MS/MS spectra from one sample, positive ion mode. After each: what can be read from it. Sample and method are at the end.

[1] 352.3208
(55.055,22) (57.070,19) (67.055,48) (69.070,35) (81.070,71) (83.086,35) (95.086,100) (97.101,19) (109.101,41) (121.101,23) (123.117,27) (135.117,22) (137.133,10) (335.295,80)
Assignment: Likely formula C22H38O2 ([M+NH4]+, ion C22H42NO2+). Confidence 0.90. RT 10.7 min.
Annotated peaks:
55.055: C4H7+
57.070: C4H9+
67.055: C5H7+
69.070: C5H9+
81.070: C6H9+
83.086: C6H11+
95.086: C7H11+
97.101: C7H13+
109.101: C8H13+
121.101: C9H13+
123.117: C9H15+
135.117: C10H15+
137.133: C10H17+
335.295: C22H39O2+

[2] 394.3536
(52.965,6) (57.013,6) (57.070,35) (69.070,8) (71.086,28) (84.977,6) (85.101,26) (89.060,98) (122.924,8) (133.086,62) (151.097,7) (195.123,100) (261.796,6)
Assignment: Likely formula C21H44O5 ([M+NH4]+, ion C21H48NO5+). Confidence 0.96. RT 10.7 min.
Annotated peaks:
57.070: C4H9+
69.070: C5H9+
71.086: C5H11+
85.101: C6H13+
151.097: C6H15O4+
195.123: C8H19O5+
Candidates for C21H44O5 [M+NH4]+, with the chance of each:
2-[2-[2-(2-tridecoxyethoxy)ethoxy]ethoxy]ethanol, CCCCCCCCCCCCCOCCOCCOCCOCCO 30%
2-[2-[2-[2-(11-methyldodecoxy)ethoxy]ethoxy]ethoxy]ethanol, CC(C)CCCCCCCCCCOCCOCCOCCOCCO 5%
something else 65%

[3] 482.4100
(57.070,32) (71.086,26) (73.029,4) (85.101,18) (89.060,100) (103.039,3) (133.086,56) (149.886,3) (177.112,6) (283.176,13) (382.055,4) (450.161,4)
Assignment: Likely formula C25H52O7 ([M+NH4]+, ion C25H56NO7+). Confidence 0.97. RT 10.7 min.
Annotated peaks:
57.070: C4H9+
71.086: C5H11+
85.101: C6H13+
283.176: C12H27O7+
Candidates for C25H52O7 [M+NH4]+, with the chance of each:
CCCCCCCCCCCCCOCCOCCOCCOCCOCCOCCO 30%
CC(C)CCCCCCCCCCOCCOCCOCCOCCOCCOCCO 11%
something else 59%

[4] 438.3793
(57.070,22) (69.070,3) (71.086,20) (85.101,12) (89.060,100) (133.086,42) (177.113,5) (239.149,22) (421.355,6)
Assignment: Likely formula C23H48O6 ([M+NH4]+, ion C23H52NO6+). Confidence 0.98. RT 10.7 min.
Annotated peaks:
57.070: C4H9+
71.086: C5H11+
85.101: C6H13+
239.149: C10H23O6+
421.355: C23H49O6+
Candidates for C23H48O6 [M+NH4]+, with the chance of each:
2-[2-[2-[2-(2-tridecoxyethoxy)ethoxy]ethoxy]ethoxy]ethanol, CCCCCCCCCCCCCOCCOCCOCCOCCOCCO 30%
something else 70%

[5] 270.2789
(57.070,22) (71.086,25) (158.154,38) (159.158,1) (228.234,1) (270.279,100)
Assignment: The ion is C17H36NO+. Confidence 1.00. RT 10.8 min.
Annotated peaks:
57.070: C4H9+
71.086: C5H11+
158.154: C9H20NO+
270.279: C17H36NO+ (precursor)

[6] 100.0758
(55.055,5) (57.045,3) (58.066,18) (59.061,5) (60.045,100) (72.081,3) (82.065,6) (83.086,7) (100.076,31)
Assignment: The ion is C5H10NO+. Confidence 1.00. RT 10.9 min.
Annotated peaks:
55.055: C4H7+
58.066: C3H8N+
60.045: C2H6NO+
82.065: C5H8N+
100.076: C5H10NO+ (precursor)

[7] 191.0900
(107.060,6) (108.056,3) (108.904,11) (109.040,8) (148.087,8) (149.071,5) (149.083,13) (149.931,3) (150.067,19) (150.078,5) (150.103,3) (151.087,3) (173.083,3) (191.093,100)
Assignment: The ion is C9H11N4O+. Confidence 0.91. RT 11.0 min.
Annotated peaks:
107.060: C6H7N2+
108.056: C5H6N3+
109.040: C5H5N2O+
148.087: C8H10N3+
149.071: C8H9N2O+
149.083: C7H9N4+
150.067: C7H8N3O+
151.087: C8H11N2O+
173.083: C9H9N4+
191.093: C9H11N4O+ (precursor)

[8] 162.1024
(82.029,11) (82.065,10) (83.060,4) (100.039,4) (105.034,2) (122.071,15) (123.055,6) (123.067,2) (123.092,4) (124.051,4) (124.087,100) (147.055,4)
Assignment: The ion is C9H12N3+. Confidence 0.96. RT 11.1 min.
Annotated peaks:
82.065: C5H8N+
122.071: C6H8N3+
123.092: C7H11N2+
124.087: C6H10N3+

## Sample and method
Acquired on: Q Exactive
Run type: blank
Method: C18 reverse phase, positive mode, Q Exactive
Dataset: ONR Primary - plasma
